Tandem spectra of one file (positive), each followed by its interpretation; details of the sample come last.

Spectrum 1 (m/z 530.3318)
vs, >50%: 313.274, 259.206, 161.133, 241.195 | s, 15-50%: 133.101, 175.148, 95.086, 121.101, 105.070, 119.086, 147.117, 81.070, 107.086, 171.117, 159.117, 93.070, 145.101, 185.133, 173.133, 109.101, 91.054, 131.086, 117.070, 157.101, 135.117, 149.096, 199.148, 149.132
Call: Ion C27H48NO9+, likely [M+NH4]+ of C27H44O9; structure open. RT 584 s.
Assigned peaks: 81.070 = C6H9+ | 91.054 = C7H7+ | 93.070 = C7H9+ | 95.086 = C7H11+ | 105.070 = C8H9+ | 107.086 = C8H11+ | 109.101 = C8H13+ | 117.070 = C9H9+ | 119.086 = C9H11+ | 121.101 = C9H13+ | 131.086 = C10H11+ | 133.101 = C10H13+ | 135.117 = C10H15+ | 145.101 = C11H13+ | 147.117 = C11H15+ | 149.096 = C10H13O+ | 149.132 = C11H17+ | 157.101 = C12H13+ | 159.117 = C12H15+ | 161.133 = C12H17+ | 171.117 = C13H15+ | 173.133 = C13H17+ | 175.148 = C13H19+ | 185.133 = C14H17+ | 199.148 = C15H19+ | 241.195 = C18H25+ | 259.206 = C18H27O+ | 313.274 = C19H37O3+

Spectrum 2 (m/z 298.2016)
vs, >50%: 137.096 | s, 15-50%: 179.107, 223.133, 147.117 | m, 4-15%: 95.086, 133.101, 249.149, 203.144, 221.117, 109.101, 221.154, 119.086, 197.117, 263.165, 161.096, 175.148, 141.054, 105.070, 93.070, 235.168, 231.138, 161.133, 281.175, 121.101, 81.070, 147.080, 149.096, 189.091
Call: Composition C16H28NO4+; not identified further. RT 584 s.
Assigned peaks: 81.070 = C6H9+ | 93.070 = C7H9+ | 95.086 = C7H11+ | 105.070 = C8H9+ (C8H19NO4 lost) | 109.101 = C8H13+ (C8H15NO4 lost) | 119.086 = C9H11+ (C7H17NO4 lost) | 121.101 = C9H13+ (C7H15NO4 lost) | 133.101 = C10H13+ (C6H15NO4 lost) | 137.096 = C9H13O+ (C7H15NO3 lost) | 141.054 = C7H9O3+ (C9H19NO lost) | 147.080 = C10H11O+ (C6H17NO3 lost) | 147.117 = C11H15+ (C5H13NO4 lost) | 149.096 = C10H13O+ (C6H15NO3 lost) | 161.096 = C11H13O+ (C5H15NO3 lost) | 161.133 = C12H17+ (C4H11NO4 lost) | 175.148 = C13H19+ (C3H9NO4 lost) | 179.107 = C11H15O2+ (C5H13NO2 lost) | 197.117 = C11H17O3+ (C5H11NO lost) | 203.144 = C14H19O+ (C2H9NO3 lost) | 221.117 = C13H17O3+ (C3H11NO lost) | 221.154 = C14H21O2+ (C2H7NO2 lost) | 223.133 = C13H19O3+ (C3H9NO lost) | 231.138 = C15H19O2+ (CH9NO2 lost) | 249.149 = C15H21O3+ (CH7NO lost) | 263.165 = C16H23O3+ (H2O + NH3 lost) | 281.175 = C16H25O4+ (NH3 lost)

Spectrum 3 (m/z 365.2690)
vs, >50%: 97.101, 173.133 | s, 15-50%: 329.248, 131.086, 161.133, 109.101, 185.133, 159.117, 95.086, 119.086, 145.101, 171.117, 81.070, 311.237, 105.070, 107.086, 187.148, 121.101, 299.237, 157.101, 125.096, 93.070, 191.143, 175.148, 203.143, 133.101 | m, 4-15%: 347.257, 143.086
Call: Ion C22H37O4+, likely [M+H]+ of C22H36O4; structure open. RT 585 s.
Assigned peaks: 81.070 = C6H9+ | 93.070 = C7H9+ | 95.086 = C7H11+ | 97.101 = C7H13+ | 105.070 = C8H9+ | 107.086 = C8H11+ | 109.101 = C8H13+ | 119.086 = C9H11+ | 121.101 = C9H13+ | 125.096 = C8H13O+ | 131.086 = C10H11+ | 133.101 = C10H13+ | 143.086 = C11H11+ | 145.101 = C11H13+ | 157.101 = C12H13+ | 159.117 = C12H15+ | 161.133 = C12H17+ | 171.117 = C13H15+ (C9H22O4 lost) | 173.133 = C13H17+ (C9H20O4 lost) | 175.148 = C13H19+ (C9H18O4 lost) | 185.133 = C14H17+ (C8H20O4 lost) | 187.148 = C14H19+ (C8H18O4 lost) | 191.143 = C13H19O+ (C9H18O3 lost) | 203.143 = C14H19O+ (C8H18O3 lost) | 299.237 = C21H31O+ (CH6O3 lost) | 311.237 = C22H31O+ (3 H2O lost) | 329.248 = C22H33O2+ (2 H2O lost)

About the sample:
Source given for the study: Ocean Environmental Samples
Instrument: Q Exactive
Method: Q Exactive
Title: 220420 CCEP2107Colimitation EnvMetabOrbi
